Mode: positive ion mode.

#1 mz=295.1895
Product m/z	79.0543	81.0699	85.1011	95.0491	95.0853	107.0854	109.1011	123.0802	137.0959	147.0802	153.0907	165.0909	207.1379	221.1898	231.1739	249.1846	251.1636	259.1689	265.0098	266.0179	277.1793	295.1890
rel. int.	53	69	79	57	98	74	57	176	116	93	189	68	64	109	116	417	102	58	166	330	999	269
ann	C6H7+	C6H9+	C6H13+	C6H7O+	C7H11+	C8H11+	C8H13+	C8H11O+	C9H13O+	C10H11O+	C9H13O2+	C10H13O2+	C13H19O2+ (loss of C4H8O2)	C15H25O+ (loss of C2H2O3)	C16H23O+ (loss of CH2O2 + H2O)	C16H25O2+ (loss of CH2O2)	C15H23O3+ (loss of C2H4O)	C17H23O2+ (loss of 2 H2O)	-	-	C17H25O3+ (loss of H2O)	C17H27O4+ (precursor)
Assignment: Ion formula C17H27O4+; adduct and structure open. Observed at 317 s.

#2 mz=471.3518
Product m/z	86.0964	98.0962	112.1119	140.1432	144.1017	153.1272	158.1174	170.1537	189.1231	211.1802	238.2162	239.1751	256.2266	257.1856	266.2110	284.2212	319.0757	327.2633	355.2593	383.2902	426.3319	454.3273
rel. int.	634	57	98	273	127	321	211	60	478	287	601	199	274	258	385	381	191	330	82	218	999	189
ann	C5H12N+	C6H12N+	C7H14N+	C9H18N+	C7H14NO2+	C10H17O+	C8H16NO2+	C10H20NO+	C8H17N2O3+	C12H23N2O+	C15H28NO+	C13H23N2O2+	C15H30NO2+	C13H25N2O3+	C16H28NO2+	C16H30NO3+	-	C18H35N2O3+	C19H35N2O4+	C21H39N2O4+ (loss of C3H8N2O)	C23H44N3O4+ (loss of CH3NO)	C24H44N3O5+ (loss of NH3)
Assignment: Likely formula C24H43N3O5 ([M+NH4]+, ion C24H47N4O5+). Likely class: Peptidomimetics. Observed at 300 s.

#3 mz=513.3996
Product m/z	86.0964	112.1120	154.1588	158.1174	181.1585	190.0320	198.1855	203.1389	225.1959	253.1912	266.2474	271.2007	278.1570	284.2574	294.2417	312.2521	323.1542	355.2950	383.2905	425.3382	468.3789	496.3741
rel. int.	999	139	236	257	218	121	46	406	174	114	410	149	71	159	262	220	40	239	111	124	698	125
ann	C5H12N+	C7H14N+	C10H20N+	C8H16NO2+	C12H21O+	-	C12H24NO+	C9H19N2O3+	C13H25N2O+	C14H25N2O2+	C17H32NO+	C14H27N2O3+	-	C17H34NO2+	C18H32NO2+	C18H34NO3+	-	C20H39N2O3+	C21H39N2O4+	C24H45N2O4+ (loss of C3H8N2O)	C26H50N3O4+ (loss of CH3NO)	C27H50N3O5+ (loss of NH3)
Assignment: Likely formula C27H49N3O5 ([M+NH4]+, ion C27H53N4O5+). Likely class: Peptidomimetics. Observed at 319 s.

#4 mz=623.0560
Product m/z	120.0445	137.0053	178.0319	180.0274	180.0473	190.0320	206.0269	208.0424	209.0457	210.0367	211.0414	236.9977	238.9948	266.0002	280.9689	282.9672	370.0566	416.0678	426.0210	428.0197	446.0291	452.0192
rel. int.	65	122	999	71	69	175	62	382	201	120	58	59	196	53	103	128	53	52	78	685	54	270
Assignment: No confident match or formula. Observed at 331 s.

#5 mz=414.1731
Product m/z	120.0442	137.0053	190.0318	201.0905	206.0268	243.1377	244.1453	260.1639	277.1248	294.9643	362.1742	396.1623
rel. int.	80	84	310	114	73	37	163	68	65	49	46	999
ann	C7H6NO+	C7H5OS+	C10H8NOS+	C13H13O2+	C10H8NO2S+	-	C16H20O2+•	C16H22NO2+	C16H21O2S+	-	C23H24NO3+ (loss of H4OS)	C23H26NO3S+ (loss of H2O)
Assignment: Likely formula C23H27NO4S ([M+H]+, ion C23H28NO4S+). Observed at 315 s.

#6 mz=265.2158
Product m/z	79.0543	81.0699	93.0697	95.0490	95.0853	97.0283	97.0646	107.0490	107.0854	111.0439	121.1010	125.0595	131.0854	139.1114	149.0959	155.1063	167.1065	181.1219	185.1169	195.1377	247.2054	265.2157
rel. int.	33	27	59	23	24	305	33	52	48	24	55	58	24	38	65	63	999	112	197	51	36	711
ann	-	-	C7H9+	-	-	C5H5O2+	-	C7H7O+	C8H11+	-	C9H13+	C7H9O2+	-	-	C10H13O+	C9H15O2+	C10H15O2+ (loss of C7H14)	C11H17O2+ (loss of C6H12)	-	C12H19O2+ (loss of C5H10)	-	C17H29O2+ (precursor)
Assignment: Ion formula C17H29O2+; adduct and structure open. Observed at 308 s.

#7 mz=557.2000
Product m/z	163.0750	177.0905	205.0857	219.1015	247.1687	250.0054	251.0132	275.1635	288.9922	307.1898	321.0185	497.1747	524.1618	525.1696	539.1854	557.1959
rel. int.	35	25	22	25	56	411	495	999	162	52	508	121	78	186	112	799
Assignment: Not annotated. Observed at 326 s.

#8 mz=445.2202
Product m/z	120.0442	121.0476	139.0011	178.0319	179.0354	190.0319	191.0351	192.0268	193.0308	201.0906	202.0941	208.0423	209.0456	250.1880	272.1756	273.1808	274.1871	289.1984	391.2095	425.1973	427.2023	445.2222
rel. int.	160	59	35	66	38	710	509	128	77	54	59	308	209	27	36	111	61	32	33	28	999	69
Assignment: No annotation. Observed at 323 s.

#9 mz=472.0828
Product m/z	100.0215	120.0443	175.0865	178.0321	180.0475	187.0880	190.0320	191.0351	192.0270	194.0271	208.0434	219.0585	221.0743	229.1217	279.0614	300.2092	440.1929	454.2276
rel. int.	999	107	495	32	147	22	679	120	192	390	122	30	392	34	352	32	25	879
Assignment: No annotation. Observed at 330 s.

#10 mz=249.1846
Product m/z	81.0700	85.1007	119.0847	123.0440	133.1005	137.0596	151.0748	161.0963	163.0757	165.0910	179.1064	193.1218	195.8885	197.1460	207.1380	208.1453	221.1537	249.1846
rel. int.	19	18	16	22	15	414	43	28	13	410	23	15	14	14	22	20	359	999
ann	C6H9+	C6H13+	-	C7H7O2+	-	C8H9O2+	C9H11O2+ (loss of C7H14)	C11H13O+ (loss of C5H12O)	-	C10H13O2+ (loss of C6H12)	C11H15O2+ (loss of C5H10)	-	-	-	C13H19O2+ (loss of C3H6)	-	C14H21O2+ (loss of C2H4)	C16H25O2+ (precursor)
Assignment: Ion formula C16H25O2+; adduct and structure open. Observed at 323 s.

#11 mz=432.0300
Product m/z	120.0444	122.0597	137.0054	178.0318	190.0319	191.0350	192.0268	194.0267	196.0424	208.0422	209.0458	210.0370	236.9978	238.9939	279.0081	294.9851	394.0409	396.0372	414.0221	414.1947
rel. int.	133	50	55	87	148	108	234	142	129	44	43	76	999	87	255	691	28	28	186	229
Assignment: Level 4: C16H7F2N7O4S | [M+H]+. Observed at 322 s.

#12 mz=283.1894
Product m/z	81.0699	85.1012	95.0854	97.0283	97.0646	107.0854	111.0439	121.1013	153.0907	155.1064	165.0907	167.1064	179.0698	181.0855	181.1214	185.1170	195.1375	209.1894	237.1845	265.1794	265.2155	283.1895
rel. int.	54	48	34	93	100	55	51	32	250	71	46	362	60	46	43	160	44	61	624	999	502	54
ann	C6H9+	C6H13+	-	C5H5O2+	C6H9O+	C8H11+	C6H7O2+	-	C9H13O2+	C9H15O2+	C10H13O2+	C10H15O2+	-	C10H13O3+	C11H17O2+	C10H17O3+ (loss of C6H10O)	C12H19O2+ (loss of C4H8O2)	C14H25O+ (loss of C2H2O3)	C15H25O2+ (loss of CH2O2)	C16H25O3+ (loss of H2O)	-	C16H27O4+ (precursor)
Assignment: Likely formula C16H26O4 ([M+H]+, ion C16H27O4+). Observed at 304 s.

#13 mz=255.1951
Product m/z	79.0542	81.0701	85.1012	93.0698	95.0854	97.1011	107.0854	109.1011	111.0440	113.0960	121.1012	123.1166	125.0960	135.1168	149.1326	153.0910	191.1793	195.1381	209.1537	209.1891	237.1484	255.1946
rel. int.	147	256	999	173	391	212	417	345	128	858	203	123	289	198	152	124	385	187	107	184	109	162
ann	C6H7+	C6H9+	C6H13+	C7H9+	C7H11+	C7H13+	C8H11+	C8H13+	C6H7O2+	C7H13O+	C9H13+	C9H15+	C8H13O+	C10H15+	C11H17+	C9H13O2+	C14H23+ (loss of CH2O2 + H2O)	C12H19O2+ (loss of C3H8O)	C13H21O2+ (loss of C2H6O)	C14H25O+ (loss of CH2O2)	-	C15H27O3+ (precursor)
Assignment: Ion formula C15H27O3+; adduct and structure open. Observed at 312 s.

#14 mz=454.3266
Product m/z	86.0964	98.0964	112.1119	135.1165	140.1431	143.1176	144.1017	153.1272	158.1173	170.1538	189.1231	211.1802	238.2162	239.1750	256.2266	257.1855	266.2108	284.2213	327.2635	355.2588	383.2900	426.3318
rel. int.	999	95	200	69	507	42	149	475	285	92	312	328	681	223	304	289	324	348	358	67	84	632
ann	C5H12N+	C6H12N+	C7H14N+	C10H15+	C9H18N+	C7H15N2O+	C7H14NO2+	C10H17O+	C8H16NO2+	C10H20NO+	C8H17N2O3+	C12H23N2O+	C15H28NO+	C13H23N2O2+	C15H30NO2+	C13H25N2O3+	C16H28NO2+	C16H30NO3+	C18H35N2O3+	C19H35N2O4+ (loss of C5H9NO)	C21H39N2O4+ (loss of C3H5NO)	C23H44N3O4+ (loss of CO)
Assignment: Ion formula C24H44N3O5+; adduct and structure open. Observed at 299 s.

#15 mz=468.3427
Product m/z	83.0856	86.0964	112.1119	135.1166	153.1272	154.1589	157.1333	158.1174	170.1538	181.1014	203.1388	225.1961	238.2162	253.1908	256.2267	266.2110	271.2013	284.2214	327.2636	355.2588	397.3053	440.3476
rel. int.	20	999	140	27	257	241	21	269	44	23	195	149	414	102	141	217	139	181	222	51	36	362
ann	-	-	C7H14N+	C10H15+	C10H17O+	C10H20N+	C8H17N2O+	C8H16NO2+	C10H20NO+	-	C9H19N2O3+	C13H25N2O+	C15H28NO+	C14H25N2O2+	C15H30NO2+	C16H28NO2+	C14H27N2O3+	C16H30NO3+	C18H35N2O3+	C19H35N2O4+	C22H41N2O4+ (loss of C3H5NO)	C24H46N3O4+ (loss of CO)
Assignment: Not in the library, but it fragments like Xefoampeptide B (CCCCCCCC1CC(=O)NC(CC(C)C)C(=O)NC(CC(C)C)C(=O)NC(C(C)C)C(=O)O1) offset by -28.0313 = -C2H4. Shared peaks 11, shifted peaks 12. That gives C25H45N3O5 ([M+H]+). The scaffold is a hypothesis. Observed at 306 s.

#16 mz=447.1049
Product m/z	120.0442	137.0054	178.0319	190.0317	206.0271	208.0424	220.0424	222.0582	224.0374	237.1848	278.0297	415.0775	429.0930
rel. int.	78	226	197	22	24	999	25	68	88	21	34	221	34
ann	C7H6NO+	C7H5OS+	C9H8NOS+	-	-	C10H10NO2S+	-	C11H12NO2S+	C10H10NO3S+	-	-	C20H19N2O4S2+ (loss of CH4O)	-
Assignment: Likely formula C21H22N2O5S2 ([M+H]+, ion C21H23N2O5S2+). Observed at 301 s.

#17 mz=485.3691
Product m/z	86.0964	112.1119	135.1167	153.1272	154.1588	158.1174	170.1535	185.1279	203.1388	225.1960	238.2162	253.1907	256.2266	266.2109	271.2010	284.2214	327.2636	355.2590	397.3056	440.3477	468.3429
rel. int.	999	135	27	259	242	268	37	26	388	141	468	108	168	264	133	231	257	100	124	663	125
ann	C5H12N+	C7H14N+	-	C10H17O+	C10H20N+	C8H16NO2+	-	-	C9H19N2O3+	C13H25N2O+	C15H28NO+	C14H25N2O2+	C15H30NO2+	C16H28NO2+	C14H27N2O3+	C16H30NO3+	C18H35N2O3+	C19H35N2O4+	C22H41N2O4+ (loss of C3H8N2O)	C24H46N3O4+ (loss of CH3NO)	C25H46N3O5+ (loss of NH3)
Assignment: Likely formula C25H45N3O5 ([M+NH4]+, ion C25H49N4O5+). Observed at 306 s.
Ranked candidates for C25H45N3O5 [M+NH4]+: 0.13 CCCCCCCC1CC(=O)NC(CC(C)C)C(=O)NC(CC(C)C)C(=O)NC(C)C(=O)O1 (in silico); 0.06 CCCCCCCC1CC(=O)NC(CC(C)C)C(=O)NC(C)C(=O)NC(CC(C)C)C(=O)O1 (in silico); 0.81 other

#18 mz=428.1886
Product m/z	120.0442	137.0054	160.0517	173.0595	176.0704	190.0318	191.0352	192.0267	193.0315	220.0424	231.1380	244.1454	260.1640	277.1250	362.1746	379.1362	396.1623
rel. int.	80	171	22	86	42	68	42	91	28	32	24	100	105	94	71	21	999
ann	C7H6NO+	C7H5OS+	-	C11H9O2+	C10H10NO2+	C10H8NOS+	-	-	-	-	-	C16H20O2+•	C16H22NO2+	C16H21O2S+	C23H24NO3+ (loss of CH6OS)	-	C23H26NO3S+ (loss of CH4O)
Assignment: Likely formula C24H29NO4S ([M+H]+, ion C24H30NO4S+). Observed at 328 s.

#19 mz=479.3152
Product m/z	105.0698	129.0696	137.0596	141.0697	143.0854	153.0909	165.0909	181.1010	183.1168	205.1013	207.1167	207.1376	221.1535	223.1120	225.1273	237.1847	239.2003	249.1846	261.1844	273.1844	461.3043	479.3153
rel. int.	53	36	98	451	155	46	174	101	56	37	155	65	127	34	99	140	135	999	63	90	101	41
ann	C8H9+	-	C8H9O2+	C11H9+	C11H11+	C9H13O2+	C10H13O2+	C14H13+	C14H15+	-	C16H15+	C13H19O2+	C14H21O2+	-	C16H17O+	C15H25O2+	C15H27O2+	C16H25O2+	C17H25O2+	C18H25O2+	C31H41O3+ (loss of H2O)	C31H43O4+ (precursor)
Assignment: Best ion formula, uncertain: C31H43O4+. Observed at 320 s.

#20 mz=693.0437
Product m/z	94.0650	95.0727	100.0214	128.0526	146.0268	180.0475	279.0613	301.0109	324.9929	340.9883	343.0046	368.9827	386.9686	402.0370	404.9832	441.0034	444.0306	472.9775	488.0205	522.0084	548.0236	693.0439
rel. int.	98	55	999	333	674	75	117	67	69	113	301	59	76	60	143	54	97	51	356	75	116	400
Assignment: No confident match or formula. Observed at 300 s.

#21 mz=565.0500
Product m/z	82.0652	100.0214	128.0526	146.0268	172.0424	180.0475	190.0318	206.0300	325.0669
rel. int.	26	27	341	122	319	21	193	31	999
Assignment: No confident match or formula. Observed at 317 s.

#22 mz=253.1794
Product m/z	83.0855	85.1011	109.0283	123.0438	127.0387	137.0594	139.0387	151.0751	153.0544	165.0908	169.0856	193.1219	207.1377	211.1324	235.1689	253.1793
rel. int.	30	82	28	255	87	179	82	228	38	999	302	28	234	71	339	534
ann	-	C6H13+	-	C7H7O2+	C6H7O3+	C8H9O2+	C7H7O3+	C9H11O2+	-	C10H13O2+ (loss of C5H12O)	C9H13O3+ (loss of C6H12)	-	C13H19O2+ (loss of C2H6O)	C12H19O3+ (loss of C3H6)	C15H23O2+ (loss of H2O)	C15H25O3+ (precursor)
Assignment: Likely formula C15H24O3 ([M+H]+, ion C15H25O3+). Observed at 303 s.

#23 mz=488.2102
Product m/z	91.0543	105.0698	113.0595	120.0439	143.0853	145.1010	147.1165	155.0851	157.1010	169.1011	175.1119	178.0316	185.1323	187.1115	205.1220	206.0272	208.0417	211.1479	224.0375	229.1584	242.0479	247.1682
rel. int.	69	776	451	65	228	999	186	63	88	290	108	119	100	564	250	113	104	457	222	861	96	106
ann	C7H7+	C8H9+	C6H9O2+	C7H6NO+	C11H11+	C11H13+	C11H15+	C12H11+	C12H13+	C13H13+	C12H15O+	C9H8NOS+	C14H17+	C13H15O+	C13H17O2+	C10H8NO2S+	C10H10NO2S+	C16H19+	C10H10NO3S+	C16H21O+	C10H12NO4S+	C16H23O2+
Assignment: Ion formula C26H34NO6S+; adduct and structure open. Observed at 310 s.

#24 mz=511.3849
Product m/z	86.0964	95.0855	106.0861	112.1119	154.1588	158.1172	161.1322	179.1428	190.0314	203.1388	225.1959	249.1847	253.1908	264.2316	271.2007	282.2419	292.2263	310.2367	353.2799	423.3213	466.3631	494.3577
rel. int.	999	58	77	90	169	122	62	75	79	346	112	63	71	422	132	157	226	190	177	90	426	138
ann	C5H12N+	C7H11+	C4H12NO2+	C7H14N+	C10H20N+	C8H16NO2+	C12H17+	C12H19O+	-	C9H19N2O3+	C13H25N2O+	C16H25O2+	C14H25N2O2+	C17H30NO+	C14H27N2O3+	C17H32NO2+	C18H30NO2+	C18H32NO3+	C20H37N2O3+	C24H43N2O4+ (loss of C3H8N2O)	C26H48N3O4+ (loss of CH3NO)	C27H48N3O5+ (loss of NH3)
Assignment: Likely formula C27H47N3O5 ([M+NH4]+, ion C27H51N4O5+). Observed at 316 s.

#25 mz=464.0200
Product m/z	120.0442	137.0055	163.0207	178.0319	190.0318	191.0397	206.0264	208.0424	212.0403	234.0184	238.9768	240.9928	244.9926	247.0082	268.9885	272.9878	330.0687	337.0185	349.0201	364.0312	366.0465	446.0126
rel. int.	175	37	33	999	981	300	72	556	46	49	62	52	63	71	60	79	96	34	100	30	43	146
ann	-	-	-	-	-	-	-	-	-	-	-	-	-	-	-	-	-	-	C14H7F2N4O3S+	-	-	-
Assignment: Ion C16H8F2N7O6S+; neutral C16H7F2N7O6S, RDBE 16; structure open. Observed at 316 s.

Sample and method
Species: Pseudomonas
MS platform: Q Exactive
Preparation in this study: Crude Pseudomonas extract fractionated by SPE (20-100%) and numbered chromatographic fractions; LC-MS/MS on a Q Exactive.
Study design: Bioactivity-guided fractionation of a crude Pseudomonas extract. The extract was separated by solid-phase extraction steps and numbered fractions, which were analysed by LC-MS/MS.
Project: Fractions Pseudomonas
Keywords: Bioactivity guided fractionation
MassIVE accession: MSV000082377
